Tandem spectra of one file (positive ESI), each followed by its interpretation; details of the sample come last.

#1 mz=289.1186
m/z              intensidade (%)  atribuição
84.045           6.4              C4H6NO+
86.097           4.3              C5H12N+
98.061           5.7              C5H8NO+
126.055          10.1             C6H8NO2+
138.055          27.9             C7H8NO2+
144.066          6.9              C6H10NO3+
168.066          6.2              C8H10NO3+
173.128          4.6
271.108          26.0             C15H15N2O3+ loss of H2O
289.119          100.0            C15H17N2O4+ (precursor)
Call: Ion formula probably C15H17N2O4+. Confidence 0.76. RT 2.9 min.

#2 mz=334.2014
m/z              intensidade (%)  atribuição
124.113          1.2              C8H14N+
176.143          1.8              C12H18N+
182.118          1.3              C10H16NO2+
288.197          0.9              C18H26NO2+ loss of CH2O2
303.134          2.9
316.191          12.3             C19H26NO3+ loss of H2O
317.112          1.1
317.153          1.3
317.191          1.6
334.201          100.0            C19H28NO4+ (precursor)
Call: Ion C19H28NO4+, likely [M+H]+ of C19H27NO4; structure open. Confidence 0.97. RT 4.3 min.
Ranked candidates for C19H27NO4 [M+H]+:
- Drotebanol, COc1ccc2c(c1OC)C13CCN(C)C(C2)C1(O)CCC(O)C3: 0.50
- something else: 0.50

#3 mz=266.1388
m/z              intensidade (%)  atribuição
117.055          7.2              C5H9O3+
206.081          6.0
206.117          5.6              C12H16NO2+ loss of C2H4O2
220.097          6.8              C12H14NO3+ loss of C2H6O
222.112          6.5
234.112          10.2             C13H16NO3+ loss of CH4O
248.091          8.0
248.128          100.0            C14H18NO3+ loss of H2O
249.129          10.6
266.139          48.8             C14H20NO4+ (precursor)
Call: The ion is C14H20NO4+. Confidence 0.98. RT 4.1 min.

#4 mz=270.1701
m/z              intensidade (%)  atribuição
59.050           6.8              C3H7O+
86.097           7.8              C5H12N+
103.076          6.2              C5H11O2+
138.128          8.5              C9H16N+
196.133          16.2             C11H18NO2+ loss of C3H6O2
210.149          13.7             C12H20NO2+ loss of C2H4O2
224.164          9.4
252.124          10.1
252.160          15.7             C14H22NO3+ loss of H2O
270.171          100.0            C14H24NO4+ (precursor)
Call: The ion is C14H24NO4+. Confidence 1.00. RT 3.7 min.

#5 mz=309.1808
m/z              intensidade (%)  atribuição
84.045           19.2             C4H6NO+
86.097           59.1             C5H12N+
120.081          82.9             C8H10N+
136.076          27.8             C8H10NO+
179.070          20.9             C10H11O3+
180.102          45.2             C10H14NO2+
196.097          34.7             C10H14NO3+
291.133          21.2
292.118          32.4
309.183          100.0            C16H25N2O4+ (precursor)
Call: Ion C16H25N2O4+, likely [M+H]+ of C16H24N2O4; structure open. Likely class: Carboxylic acids and derivatives. Confidence 0.97. RT 4.4 min.

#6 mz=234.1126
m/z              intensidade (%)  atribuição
74.061           3.3              C3H8NO+
175.087          3.3
188.107          14.8             C12H14NO+ loss of CH2O2
190.122          4.0
206.117          4.0
216.102          8.0              C13H14NO2+ loss of H2O
216.137          2.9
217.098          10.1
217.133          3.6
234.113          100.0            C13H16NO3+ (precursor)
Call: The ion is C13H16NO3+. Confidence 1.00. RT 2.8 min.

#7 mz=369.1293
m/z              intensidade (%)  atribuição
70.066           20.6             C4H8N+
116.071          14.2             C5H10NO2+
291.097          15.9
319.094          12.7             C15H15N2O6+ loss of CH6O2
323.125          16.4             C15H19N2O6+ loss of CH2O2
333.109          17.4             C16H17N2O6+ loss of 2 H2O
351.119          100.0            C16H19N2O7+ loss of H2O
351.158          15.5
352.107          20.1
369.130          93.6             C16H21N2O8+ (precursor)
Call: Ion formula probably C16H21N2O8+. Confidence 0.72. RT 2.7 min.

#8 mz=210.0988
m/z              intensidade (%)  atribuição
94.066           5.3              C6H8N+
126.066          4.4              C5H8N3O+ loss of C3H4N2O
136.076          3.5
146.060          3.7              C7H6N4+•
152.071          9.5
192.065          3.6              C8H8N4O2+•
192.100          3.0
192.138          2.3
195.075          15.3             C7H9N5O2+•
210.098          100.0            C8H12N5O2+ (precursor)
Call: Ion C8H12N5O2+, likely [M+H]+ of C8H11N5O2; structure open. Confidence 0.96. RT 2.5 min.

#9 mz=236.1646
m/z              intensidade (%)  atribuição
59.050           4.1              C3H7O+
86.097           6.9              C5H12N+
105.070          14.2             C8H9+
114.092          3.3              C6H12NO+
164.107          2.6              C10H14NO+ loss of C4H8O
176.107          4.1              C11H14NO+ loss of C3H8O
204.102          12.7
218.120          2.3
218.154          18.5             C14H20NO+ loss of H2O
236.164          100.0            C14H22NO2+ (precursor)
Call: The ion is C14H22NO2+. Confidence 0.99. RT 4.3 min.

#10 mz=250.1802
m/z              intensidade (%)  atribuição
91.055           15.4             C7H7+
105.070          3.8              C8H9+
120.081          4.9              C8H10N+
158.117          5.2              C8H16NO2+ loss of C7H8
162.091          4.0
204.101          3.8
232.097          7.6
232.133          4.5
233.130          5.8
250.180          100.0            C15H24NO2+ (precursor)
Call: The ion is C15H24NO2+. Confidence 0.99. RT 3.9 min.

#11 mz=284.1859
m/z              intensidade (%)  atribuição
93.070           13.0             C7H9+
111.081          11.6             C7H11O+
119.086          12.2             C9H11+
135.080          11.2             C9H11O+
210.149          18.8             C12H20NO2+ loss of C3H6O2
239.984          19.7
252.050          44.2
266.100          11.8
266.175          84.7             C15H24NO3+ loss of H2O
284.186          100.0            C15H26NO4+ (precursor)
Call: The ion is C15H26NO4+. Confidence 1.00. RT 4.4 min.

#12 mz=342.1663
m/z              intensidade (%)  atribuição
59.050           23.8             C3H7O+
84.082           7.4              C5H10N+
87.045           7.8              C4H7O2+
103.039          34.1             C4H7O3+
103.076          7.7              C5H11O2+
117.055          100.0            C5H9O3+
130.086          6.7              C6H12NO2+
282.145          9.4              C13H20N3O4+ loss of C2H4O2
324.153          11.7
342.167          19.7             C15H24N3O6+ (precursor)
Call: Ion formula probably C15H24N3O6+. Confidence 0.67. RT 4.3 min.

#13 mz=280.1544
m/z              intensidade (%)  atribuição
70.066           4.0              C4H8N+
72.082           7.5              C4H10N+
116.071          9.9              C5H10NO2+
123.080          5.0
136.076          17.4             C8H10NO+
261.122          3.7
262.108          4.0
263.103          7.7
263.140          8.9
280.155          100.0            C15H22NO4+ (precursor)
Call: The ion is C15H22NO4+. Confidence 1.00. RT 2.7 min.

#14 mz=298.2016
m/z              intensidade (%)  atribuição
70.066           23.9             C4H8N+
83.086           13.6             C6H11+
88.040           13.5             C3H6NO2+
126.055          36.3             C6H8NO2+
141.102          13.1
168.102          26.7             C9H14NO2+
186.113          68.6             C9H16NO3+
280.120          12.9
280.191          47.4             C16H26NO3+ loss of H2O
298.201          100.0            C16H28NO4+ (precursor)
Call: Ion C16H28NO4+, likely [M+H]+ of C16H27NO4; structure open. Confidence 0.77. RT 2.8 min.

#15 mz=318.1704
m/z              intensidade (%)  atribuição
99.045           4.9              C5H7O2+
102.092          5.7              C5H12NO+
115.076          5.1              C6H11O2+
245.177          8.7              C16H23NO+•
258.150          4.8              C16H20NO2+ loss of C2H4O2
273.118          4.5
300.161          7.0              C18H22NO3+ loss of H2O
301.116          6.8
301.153          5.0
318.170          100.0            C18H24NO4+ (precursor)
Call: The ion is C18H24NO4+. Confidence 0.90. RT 4.3 min.

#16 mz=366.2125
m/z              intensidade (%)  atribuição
74.061           18.9             C3H8NO+
88.076           36.8             C4H10NO+
100.076          24.3             C5H10NO+
112.076          17.8             C6H10NO+
116.071          16.0             C5H10NO2+
132.102          17.5             C6H14NO2+
174.113          100.0            C8H16NO3+
188.128          14.9             C9H18NO3+
349.102          16.2
349.137          14.8
Call: Ion C16H32NO8+, likely [M+H]+ of C16H31NO8; structure open. Confidence 0.96. RT 2.7 min.

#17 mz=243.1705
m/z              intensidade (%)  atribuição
69.071           2.2              C5H9+
70.066           16.7             C4H8N+
86.097           32.0             C5H12N+
102.092          5.6
130.086          100.0            C6H12NO2+
131.090          4.9
169.105          2.1
243.172          7.7              C12H23N2O3+ (precursor)
Call: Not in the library, but it fragments like H-Ile-Pro-OH (CCC(C)C(N)C(=O)N1CCCC1C(=O)O) offset by +14.0157 = +CH2. So [M+H]+ of C12H22N2O3. Suggests one more CH2 (methylated form or homolog). RT 3.7 min.

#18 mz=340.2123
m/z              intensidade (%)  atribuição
70.066           5.2              C4H8N+
87.045           7.4              C4H7O2+
89.060           13.3
103.039          19.8             C4H7O3+
133.086          6.0
136.076          6.0              C8H10NO+
322.133          9.6
322.201          5.7
323.128          5.7
340.213          100.0            C18H30NO5+ (precursor)
Call: The ion is C18H30NO5+. Confidence 0.91. RT 3.7 min.

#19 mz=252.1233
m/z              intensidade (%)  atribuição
88.040           5.1              C3H6NO2+
123.081          5.5
146.060          12.5             C9H8NO+
178.086          6.2              C10H12NO2+ loss of C3H6O2
206.081          6.7              C11H12NO3+ loss of C2H6O
233.092          12.0
233.128          6.0
234.112          100.0            C13H16NO3+ loss of H2O
235.113          9.2
252.124          43.9             C13H18NO4+ (precursor)
Call: Ion C13H18NO4+, likely [M+H]+ of C13H17NO4; structure open. Confidence 0.94. RT 2.7 min.

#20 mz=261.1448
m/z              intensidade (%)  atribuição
72.082           23.6             C4H10N+
84.045           47.2             C4H6NO+
86.097           100.0            C5H12N+
95.086           13.8             C7H11+
130.050          16.7             C5H8NO3+
132.102          71.4             C6H14NO2+
186.149          22.0             C10H20NO2+ loss of CHNO3
198.112          19.1             C10H16NO3+ loss of CH5NO2
243.113          58.3
244.117          15.1
Call: Ion C11H21N2O5+, likely [M+H]+ of C11H20N2O5; structure open. Confidence 0.94. RT 3.1 min.
Ranked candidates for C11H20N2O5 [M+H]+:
- gamma-Glutamylleucine, CC(C)CC(NC(=O)CCC(N)C(=O)O)C(=O)O: 0.30
- gamma-Glu-Ile, CCC(C)C(NC(=O)CCC(N)C(=O)O)C(=O)O: 0.11
- something else: 0.59

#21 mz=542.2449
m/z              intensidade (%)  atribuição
74.061           30.4             C3H8NO+
83.050           22.2             C5H7O+
98.061           69.9             C5H8NO+
110.060          23.1             C6H8NO+
116.071          31.7             C5H10NO2+
126.055          19.9             C6H8NO2+
142.086          47.2             C7H12NO2+
160.097          66.9             C7H14NO3+
174.113          100.0            C8H16NO3+
542.248          26.4             C22H40NO14+ (precursor)
Call: The ion is C22H40NO14+. Likely class: Organooxygen compounds. Confidence 0.97. RT 2.7 min.

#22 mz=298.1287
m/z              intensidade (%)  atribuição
58.066           24.6             C3H8N+
192.101          20.5
234.112          20.5
252.123          37.6
279.136          22.4
280.083          22.0
280.119          42.9             C14H18NO5+ loss of H2O
280.156          24.4
280.192          21.3
298.131          100.0            C14H20NO6+ (precursor)
Call: The ion is C14H20NO6+. Confidence 0.95. RT 3.5 min.

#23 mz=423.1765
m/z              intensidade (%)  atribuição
199.074          35.5
229.086          33.5             C14H13O3+
331.122          40.6
359.114          52.5             C19H19O7+ loss of CH8N2O
360.145          34.1             C19H22NO6+ loss of CH5NO2
373.139          37.1             C19H21N2O6+ loss of CH6O2
391.151          66.5             C19H23N2O7+ loss of CH4O
405.123          49.1
405.168          100.0            C20H25N2O7+ loss of H2O
406.150          51.0             C20H24NO8+ loss of NH3
Call: Ion formula probably C20H27N2O8+. Confidence 0.74. RT 4.4 min.

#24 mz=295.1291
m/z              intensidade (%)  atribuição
84.081           5.5              C5H10N+
120.081          6.2              C8H10N+
136.062          5.2
249.123          6.2              C13H17N2O3+ loss of CH2O2
259.107          6.1
277.084          5.4
277.119          30.9             C14H17N2O4+ loss of H2O
277.155          6.0
278.102          8.0
295.130          100.0            C14H19N2O5+ (precursor)
Call: Ion C14H19N2O5+, likely [M+H]+ of C14H18N2O5; structure open. Confidence 0.83. RT 2.6 min.
Ranked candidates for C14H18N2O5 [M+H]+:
- NC(=O)CCC(NC(Cc1ccccc1)C(=O)O)C(=O)O: 0.32
- Glutamylphenylalanine, NC(CCC(=O)NC(Cc1ccccc1)C(=O)O)C(=O)O: 0.09
- something else: 0.59

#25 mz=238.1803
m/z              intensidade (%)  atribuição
91.055           3.4              C7H7+
120.081          13.1             C8H10N+
121.084          4.6
178.086          3.7
180.102          5.9              C10H14NO2+ loss of C4H10
192.101          3.7
220.061          3.6
220.097          5.7
220.133          5.8
238.180          100.0            C14H24NO2+ (precursor)
Call: The ion is C14H24NO2+. Confidence 0.93. RT 3.9 min.

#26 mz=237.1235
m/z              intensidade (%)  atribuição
86.097           3.9              C5H12N+
120.081          20.5             C8H10N+
166.086          21.9             C9H12NO2+ loss of C3H5NO
191.119          10.0             C11H15N2O+ loss of CH2O2
192.102          9.0              C11H14NO2+ loss of CH3NO
218.118          4.3
219.114          12.9             C12H15N2O2+ loss of H2O
219.148          8.7
220.096          12.4
237.124          100.0            C12H17N2O3+ (precursor)
Call: The ion is C12H17N2O3+. Confidence 1.00. RT 3.1 min.

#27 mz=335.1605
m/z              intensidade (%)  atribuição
124.076          4.9              C7H10NO+
176.107          6.6              C11H14NO+
289.118          8.1
291.135          5.6              C15H19N2O4+ loss of C2H4O
303.135          5.7              C16H19N2O4+ loss of CH4O
317.113          13.4
317.150          19.5             C17H21N2O4+ loss of H2O
318.098          5.4
318.133          6.3
335.162          100.0            C17H23N2O5+ (precursor)
Call: The ion is C17H23N2O5+. Confidence 0.99. RT 3.2 min.

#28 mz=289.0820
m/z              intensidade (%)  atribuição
86.097           7.3
99.045           5.1              C5H7O2+
138.055          10.5             C7H8NO2+
184.076          8.0              C12H10NO+
227.081          16.7             C13H11N2O2+ loss of CH2O3
271.071          100.0            C14H11N2O4+ loss of H2O
271.106          6.7
271.142          4.7
272.075          9.8
289.082          89.6             C14H13N2O5+ (precursor)
Call: The ion is C14H13N2O5+. Confidence 0.99. RT 3.4 min.

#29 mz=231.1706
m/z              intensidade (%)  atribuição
55.055           5.8              C4H7+
72.082           100.0            C4H10N+
84.045           10.0             C4H6NO+
85.029           5.0              C4H5O2+
86.097           9.0              C5H12N+
99.045           3.0
126.055          10.9             C6H8NO2+
132.102          5.8              C6H14NO2+ loss of C5H9NO
138.055          3.1
231.171          5.8              C11H23N2O3+ (precursor)
Call: Ion C11H23N2O3+, likely [M+H]+ of C11H22N2O3; structure open. Confidence 0.96. RT 3.0 min.

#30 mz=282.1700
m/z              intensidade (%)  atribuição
74.024           18.3             C2H4NO2+
149.096          12.3             C10H13O+
151.075          15.7             C9H11O2+
178.086          22.0             C10H12NO2+
194.118          19.4             C11H16NO2+ loss of C4H8O2
224.092          22.7             C11H14NO4+ loss of C4H10
236.128          44.0             C13H18NO3+ loss of C2H6O
240.123          9.3              C12H18NO4+ loss of C3H6
264.120          8.4
282.170          100.0            C15H24NO4+ (precursor)
Call: The ion is C15H24NO4+. Confidence 1.00. RT 2.8 min.

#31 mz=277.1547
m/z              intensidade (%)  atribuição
70.066           18.9             C4H8N+
86.097           17.3             C5H12N+
120.081          46.9             C8H10N+
130.086          100.0            C6H12NO2+
164.074          14.5
190.123          7.9              C12H16NO+ loss of C3H5NO2
232.133          22.7             C14H18NO2+ loss of CH3NO
245.129          9.2              C14H17N2O2+ loss of CH4O
260.127          8.4
277.155          75.7             C15H21N2O3+ (precursor)
Call: Ion C15H21N2O3+, likely [M+H]+ of C15H20N2O3; structure open. Likely class: Carboxylic acids and derivatives. Confidence 0.96. RT 4.3 min.

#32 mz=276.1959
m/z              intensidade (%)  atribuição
70.066           20.4             C4H8N+
86.097           3.8              C5H12N+
120.081          20.7             C8H10N+
130.086          44.4             C6H12NO2+
161.096          2.9              C11H13O+
231.102          3.2
232.133          7.0              C14H18NO2+ loss of C3H8
245.130          2.9
259.104          3.0
276.196          100.0            C17H26NO2+ (precursor)
Call: The ion is C17H26NO2+. Confidence 0.99. RT 4.5 min.

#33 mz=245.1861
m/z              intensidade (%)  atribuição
55.055           5.2              C4H7+
72.082           100.0            C4H10N+
73.085           2.8
86.097           44.5             C5H12N+
132.102          6.1              C6H14NO2+
146.118          51.3             C7H16NO2+ loss of C5H9NO
185.165          4.0              C10H21N2O+ loss of C2H4O2
227.116          2.5
228.101          2.4
245.185          6.4              C12H25N2O3+ (precursor)
Call: Ion C12H25N2O3+, likely [M+H]+ of C12H24N2O3; structure open. Confidence 1.00. RT 4.2 min.

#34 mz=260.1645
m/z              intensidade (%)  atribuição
70.066           1.8              C4H8N+
84.082           1.7              C5H10N+
86.097           4.5              C5H12N+
96.081           8.7              C6H10N+
100.113          1.3              C6H14N+
114.092          1.8              C6H12NO+
149.096          1.8              C10H13O+
154.086          1.4              C8H12NO2+
243.112          2.7
260.164          100.0            C16H22NO2+ (precursor)
Call: The ion is C16H22NO2+. Confidence 1.00. RT 3.4 min.

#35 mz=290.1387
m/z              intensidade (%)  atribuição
126.055          10.3             C6H8NO2+
138.055          28.1             C7H8NO2+
144.065          6.7              C6H10NO3+
155.118          8.2
245.129          8.0
271.108          9.1
273.087          6.3
273.124          14.9
273.160          11.0
290.140          100.0            C16H20NO4+ (precursor)
Call: The ion is C16H20NO4+. Confidence 0.98. RT 2.9 min.

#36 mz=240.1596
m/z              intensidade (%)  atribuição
84.081           3.1              C5H10N+
89.060           2.6
120.081          7.8              C8H10N+
123.081          2.9
221.130          3.0
222.076          2.5
222.111          4.1
222.148          5.0
223.109          2.6
240.159          100.0            C13H22NO3+ (precursor)
Call: The ion is C13H22NO3+. Confidence 0.99. RT 2.7 min.

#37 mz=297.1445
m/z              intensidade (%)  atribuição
87.045           28.4             C4H7O2+
89.060           43.3             C4H9O2+
103.039          52.4             C4H7O3+
131.070          11.8             C6H11O3+
133.086          12.5
234.113          14.4             C13H16NO3+ loss of CH5NO2
252.123          15.3             C13H18NO4+ loss of CH3NO
279.135          28.6             C14H19N2O4+ loss of H2O
280.118          21.2             C14H18NO5+ loss of NH3
297.146          100.0            C14H21N2O5+ (precursor)
Call: Ion C14H21N2O5+, likely [M+NH4]+ of C14H17NO5; structure open. Confidence 0.71. RT 3.5 min.

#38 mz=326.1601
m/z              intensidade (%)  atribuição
80.050           16.9             C5H6N+
88.040           21.5             C3H6NO2+
95.086           11.8             C7H11+
140.071          13.1             C7H10NO2+
175.112          14.4             C12H15O+
203.107          11.8             C13H15O2+
280.154          62.2             C15H22NO4+ loss of CH2O2
308.113          16.4
308.149          12.3             C16H22NO5+ loss of H2O
326.161          100.0            C16H24NO6+ (precursor)
Call: Ion C16H24NO6+, likely [M+H]+ of C16H23NO6; structure open. Confidence 0.94. RT 4.2 min.
Ranked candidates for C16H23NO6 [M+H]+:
- COC(=O)CC1C(C(C)=CC=CC(C)C(=O)O)CNC1C(=O)O (in silico): 0.09
- CC(=CC=CC(C)(C)C(=O)O)C1CNC(C(=O)O)C1CC(=O)O: 0.06
- COC(=O)C(C)C=CC=C(C)C1CNC(C(=O)O)C1CC(=O)O (in silico): 0.03
- something else: 0.82

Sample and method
Listed for the study as a whole: Synechococcus, environmental samples
Mass spectrometer: Q Exactive
Material: marine DOM
Method: Neg mode, MS1
Study: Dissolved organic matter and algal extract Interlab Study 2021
